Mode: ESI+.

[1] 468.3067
104.106 25
125.001 15 C2H6O4P+
133.045 6
140.016 7
184.073 76 C5H15NO4P+
186.079 4
230.112 5
258.960 4
264.829 5
265.988 9
282.015 5
286.004 5
302.948 5
321.963 5
337.964 6
353.202 5
355.956 4
363.239 5
364.358 4
366.022 5
385.961 4
394.965 9
415.502 5
426.001 7
447.200 5
449.030 5
451.238 4
468.307 100 C22H47NO7P+ (precursor)
Assignment: Ion formula C22H47NO7P+; adduct and structure open. Class: Glycerophospholipids. tR 3.4 min.

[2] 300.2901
80.055 6
83.086 4
99.108 5
113.130 9
130.995 6
135.072 5
136.028 5
165.067 5
169.193 4
186.983 4
189.043 4
190.971 4
200.994 4
206.933 5
211.197 6
212.030 9
220.918 6
241.140 5
252.273 8
253.279 5
258.045 4
264.278 6
265.957 5
271.137 5
277.836 4
282.280 100 C18H36NO+ (H2O lost)
283.284 21
284.285 4
Assignment: Ion formula C18H38NO2+; adduct and structure open. tR 3.6 min.

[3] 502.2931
175.131 10
222.959 13
274.002 12
296.121 10
304.952 11
312.262 13
313.194 11 C17H30O3P+
326.091 14
328.966 11
340.952 11
358.407 12
361.278 30
361.860 11
368.905 15
380.904 10
416.053 11
416.993 11
423.923 15
440.045 13
450.401 15
454.358 15
458.317 11
467.326 17
467.890 12
468.030 15
482.559 12
484.280 25 C25H43NO6P+ (H2O lost)
502.296 100 C25H45NO7P+ (precursor)
Assignment: Lipid: LPE 20:4 (C25H44NO7P, [M+H]+). tR 3.8 min.

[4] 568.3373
86.096 7 C5H12N+
91.054 3
104.086 3
104.106 11 C5H14NO+
106.112 3
125.000 6 C2H6O4P+
184.045 3
184.073 76 C5H15NO4P+
185.079 3
186.050 3
276.920 3
277.024 4
286.793 4
368.429 4
372.964 3
397.075 3
405.889 3
438.820 3
481.480 3
507.236 7
508.254 3
524.215 3
545.062 4
548.029 3
550.337 4
563.185 3
566.312 7
568.338 100 C30H51NO7P+ (precursor)
Assignment: LPC 22:6, C30H50NO7P, [M+H]+; lysophosphatidylcholine by its class-specific fragments. tR 3.8 min.

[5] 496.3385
91.096 3
104.107 45 C5H14NO+
105.108 2
124.013 3
125.000 19 C2H6O4P+
126.003 4
181.037 3
184.041 5
184.073 100 C5H15NO4P+
185.077 6
199.037 3
210.971 2
258.115 8
259.108 2
260.068 2
313.269 9
345.394 2
348.964 2
365.090 2
365.973 2
430.867 3
437.156 2
449.526 3
478.314 4
479.332 3
490.959 2
496.339 98 C24H51NO7P+ (precursor)
Assignment: [M+H]+ of LPC 16:0, C24H50NO7P (rule-based lipid annotation). tR 4.1 min.

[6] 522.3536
86.096 7 C5H12N+
88.042 5
106.051 5 C3H8NO3+
125.000 6 C2H6O4P+
135.121 3
184.073 100 C5H15NO4P+
185.074 7
216.967 3
305.945 2
317.172 2
339.294 5
342.891 2
352.290 3
358.988 2
392.982 4
402.186 2
418.846 3
460.252 3
476.371 2
478.096 3
479.257 2
498.505 6
499.000 3
507.499 5
508.002 4
519.337 4
520.342 4
522.359 38 C26H53NO7P+ (precursor)
Assignment: Ion formula C26H53NO7P+; adduct and structure open. Class: Glycerophospholipids. tR 4.2 min.

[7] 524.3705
86.097 5 C5H12N+
88.038 6 C3H6NO2+
106.048 6
135.082 4
184.072 100
185.077 5
299.933 3
307.921 3
341.304 37 C21H41O3+
342.307 8
354.307 3
382.302 3
406.887 3
407.816 4
439.142 5
449.038 3
451.480 4
464.861 4
477.882 4
480.821 3
484.821 4
489.899 5
490.936 4
498.502 7
506.368 4
507.496 11
508.314 4
524.374 61 C26H55NO7P+ (precursor)
Assignment: Ion formula C26H55NO7P+; adduct and structure open. tR 4.9 min.

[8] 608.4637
86.095 2
104.107 22 C5H14NO+
106.118 3
117.968 2
125.001 9 C2H6O4P+
126.100 2
184.073 70 C5H15NO4P+
185.074 5
199.040 3
213.220 2
258.112 3
284.808 2
370.003 2
395.895 2
404.999 2
408.403 2
426.374 2
502.689 2
507.796 2
531.374 2
553.698 2
583.419 2
590.435 7
591.469 3
593.459 2
604.423 2
606.051 2
608.465 100 C32H67NO7P+ (precursor)
Assignment: Level 3: LPC 24:0 | C32H66NO7P | [M+H]+. tR 9.1 min.

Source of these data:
Organism: Mus musculus
Instrument: Bruker impact HD (Q-TOF)
Time: embryonic day 17.5
Dataset: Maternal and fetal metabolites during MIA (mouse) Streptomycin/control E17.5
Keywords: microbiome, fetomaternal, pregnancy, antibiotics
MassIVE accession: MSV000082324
